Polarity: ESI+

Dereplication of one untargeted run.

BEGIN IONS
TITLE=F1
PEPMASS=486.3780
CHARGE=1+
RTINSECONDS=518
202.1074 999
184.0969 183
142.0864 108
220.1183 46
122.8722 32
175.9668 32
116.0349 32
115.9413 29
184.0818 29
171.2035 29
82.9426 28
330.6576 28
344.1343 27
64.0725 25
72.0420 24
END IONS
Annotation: Composition C27H52NO6+; not identified further. Estimated probability 0.99.
Fragment ions: 142.0864 = C7H12NO2+; 184.0969 = C9H14NO3+; 202.1074 = C9H16NO4+; 220.1183 = C9H18NO5+

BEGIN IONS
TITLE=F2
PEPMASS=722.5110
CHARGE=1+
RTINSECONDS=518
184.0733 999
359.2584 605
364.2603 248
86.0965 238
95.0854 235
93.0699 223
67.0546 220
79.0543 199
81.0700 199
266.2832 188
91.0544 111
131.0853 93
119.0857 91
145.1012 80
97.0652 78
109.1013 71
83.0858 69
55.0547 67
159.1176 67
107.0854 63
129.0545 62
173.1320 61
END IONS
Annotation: Composition C41H73NO7P+; not identified further. Class: Glycerophospholipids. Estimated probability 0.99.
Fragment ions: 55.0547 = C4H7+; 67.0546 = C5H7+; 79.0543 = C6H7+; 81.0700 = C6H9+; 83.0858 = C6H11+; 86.0965 = C5H12N+; 91.0544 = C7H7+; 93.0699 = C7H9+; 95.0854 = C7H11+; 97.0652 = C6H9O+; 107.0854 = C8H11+; 109.1013 = C8H13+; 119.0857 = C9H11+; 129.0545 = C6H9O3+; 131.0853 = C10H11+; 145.1012 = C11H13+; 159.1176 = C12H15+; 173.1320 = C13H17+; 184.0733 = C5H15NO4P+; 266.2832 = C18H36N+; 359.2584 = C23H35O3+; 364.2603 = C18H39NO4P+

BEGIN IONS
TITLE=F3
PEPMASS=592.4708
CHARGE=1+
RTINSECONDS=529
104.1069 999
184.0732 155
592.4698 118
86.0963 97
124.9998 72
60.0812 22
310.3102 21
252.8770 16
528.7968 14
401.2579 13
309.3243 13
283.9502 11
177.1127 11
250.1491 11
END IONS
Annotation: [M+H]+ of LPC O-24:1, C32H66NO6P. Estimated probability 0.95.
Fragment ions: 86.0963 = C5H12N+; 104.1069 = C5H14NO+; 124.9998 = C2H6O4P+; 184.0732 = C5H15NO4P+; 592.4698 = C32H67NO6P+ precursor
